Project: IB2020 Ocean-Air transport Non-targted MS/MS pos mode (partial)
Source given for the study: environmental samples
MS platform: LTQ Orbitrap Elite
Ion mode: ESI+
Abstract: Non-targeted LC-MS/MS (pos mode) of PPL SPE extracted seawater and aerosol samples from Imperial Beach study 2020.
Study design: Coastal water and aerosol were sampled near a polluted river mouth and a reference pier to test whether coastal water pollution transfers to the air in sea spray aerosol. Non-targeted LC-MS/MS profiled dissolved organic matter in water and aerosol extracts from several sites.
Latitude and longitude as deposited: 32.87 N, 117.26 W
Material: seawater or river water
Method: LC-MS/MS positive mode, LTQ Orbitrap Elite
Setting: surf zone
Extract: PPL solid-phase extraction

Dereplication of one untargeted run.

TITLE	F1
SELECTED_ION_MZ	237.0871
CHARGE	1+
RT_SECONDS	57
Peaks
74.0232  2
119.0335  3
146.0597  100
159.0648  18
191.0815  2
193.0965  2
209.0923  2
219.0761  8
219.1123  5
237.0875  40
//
Ion formula C11H13N2O4+; adduct and structure open.
Fragment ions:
  146.0597 C9H8NO+ (loss of C2H5NO3)
  159.0648 C7H11O4+ (loss of C4H2N2)
  219.0761 C11H11N2O3+ (loss of H2O)
  237.0875 precursor
Chance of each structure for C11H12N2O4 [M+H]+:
  3-(3-hydroxy-2-oxo-2,3-dihydro-1H-indol-3-yl)-alanine, NC(CC1(O)C(=O)Nc2ccccc21)C(=O)O (0.34)
  O=C(O)C(Cc1c[nH]c2ccc(O)cc12)NO (0.06)
  Formylkynurenine, NC(CC(=O)c1ccccc1NC=O)C(=O)O (0.04)
  other (0.56)

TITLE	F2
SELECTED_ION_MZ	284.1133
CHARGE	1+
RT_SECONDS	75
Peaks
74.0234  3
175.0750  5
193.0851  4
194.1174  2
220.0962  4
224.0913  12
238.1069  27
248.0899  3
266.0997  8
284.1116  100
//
Likely formula C13H17NO6 ([M+H]+, ion C13H18NO6+). Likely class: Carboxylic acids and derivatives.
Fragment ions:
  74.0234 C2H4NO2+
  175.0750 C11H11O2+
  193.0851 C11H13O3+ (loss of C2H5NO3)
  194.1174 C11H16NO2+ (loss of C2H2O4)
  220.0962 C12H14NO3+ (loss of CH2O2 + H2O)
  224.0913 C11H14NO4+ (loss of C2H4O2)
  238.1069 C12H16NO4+ (loss of CH2O2)
  284.1116 precursor
Chance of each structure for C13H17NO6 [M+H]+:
  CC(=CC=CC(=O)O)C1CNC(C(=O)O)C1CC(=O)O (in silico) (0.10)
  O=C(O)CC12OC3C=CCCOC3C1CNC2C(=O)O (0.03)
  other (0.87)

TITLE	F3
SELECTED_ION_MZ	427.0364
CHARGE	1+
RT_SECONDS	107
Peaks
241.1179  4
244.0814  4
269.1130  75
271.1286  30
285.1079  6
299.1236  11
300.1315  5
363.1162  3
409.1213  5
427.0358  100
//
Unknown.

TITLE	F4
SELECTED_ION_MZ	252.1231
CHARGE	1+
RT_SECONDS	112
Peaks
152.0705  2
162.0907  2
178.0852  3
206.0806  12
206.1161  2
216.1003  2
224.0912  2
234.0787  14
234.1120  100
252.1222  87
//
Likely formula C13H17NO4 ([M+H]+, ion C13H18NO4+).
Fragment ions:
  206.0806 C11H12NO3+ (loss of C2H6O)
  234.1120 C13H16NO3+ (loss of H2O)
  252.1222 precursor

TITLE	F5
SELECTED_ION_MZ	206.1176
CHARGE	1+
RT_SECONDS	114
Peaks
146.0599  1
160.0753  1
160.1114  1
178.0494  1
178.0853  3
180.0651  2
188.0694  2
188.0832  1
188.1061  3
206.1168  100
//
Ion formula C12H16NO2+; adduct and structure open.
Fragment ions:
  146.0599 C9H8NO+ (loss of C3H8O)
  160.0753 C10H10NO+ (loss of C2H6O)
  160.1114 C11H14N+ (loss of CH2O2)
  178.0853 C10H12NO2+ (loss of C2H4)
  188.0832 C12H12O2+•
  188.1061 C12H14NO+ (loss of H2O)
  206.1168 precursor

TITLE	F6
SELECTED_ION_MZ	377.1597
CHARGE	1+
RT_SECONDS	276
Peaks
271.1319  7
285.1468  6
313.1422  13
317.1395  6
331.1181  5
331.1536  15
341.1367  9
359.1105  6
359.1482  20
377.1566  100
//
Likely formula C20H24O7 ([M+H]+, ion C20H25O7+).
Fragment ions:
  271.1319 C17H19O3+
  285.1468 C18H21O3+ (loss of C2H4O4)
  313.1422 C19H21O4+ (loss of CH2O2 + H2O)
  331.1536 C19H23O5+ (loss of CH2O2)
  341.1367 C20H21O5+ (loss of 2 H2O)
  359.1482 C20H23O6+ (loss of H2O)
  377.1566 precursor

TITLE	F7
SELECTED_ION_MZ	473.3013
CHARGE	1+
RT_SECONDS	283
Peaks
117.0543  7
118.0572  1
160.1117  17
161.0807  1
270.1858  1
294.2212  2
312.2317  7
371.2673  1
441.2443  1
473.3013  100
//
Likely formula C27H40N2O5 ([M+H]+, ion C27H41N2O5+).
Fragment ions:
  117.0543 C5H9O3+
  160.1117 C11H14N+
  161.0807 C7H13O4+
  294.2212 C21H28N+
  312.2317 C21H30NO+
  371.2673 C23H35N2O2+
  473.3013 precursor
Chance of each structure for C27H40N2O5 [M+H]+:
  CC(=O)C1CCC2C3CCC4=CC(=NOCC(=O)NCCCC(=O)O)CCC4(C)C3CCC12C (in silico) (0.10)
  COC(=O)C(C)NC(=O)CON=C1C=C2CCC3C(CCC4(C)C(C(C)=O)CCC34)C2(C)CC1 (in silico) (0.05)
  CC(=O)C1CCC2C3CCC4=CC(=NOC(=O)C(NC(=O)O)C(C)C)CCC4(C)C3CCC12C (0.04)
  other (0.81)

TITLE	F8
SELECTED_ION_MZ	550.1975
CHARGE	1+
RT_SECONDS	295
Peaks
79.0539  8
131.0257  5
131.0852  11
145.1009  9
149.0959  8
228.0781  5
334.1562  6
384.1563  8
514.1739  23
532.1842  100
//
Formula C22H25F2N9O6 ([M+H]+), rings plus double bonds: 14. No structure assigned.
Fragment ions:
  79.0539 C6H7+
  131.0852 C10H11+
  514.1739 C22H22F2N9O4+ (loss of 2 H2O)
  532.1842 C22H24F2N9O5+ (loss of H2O)
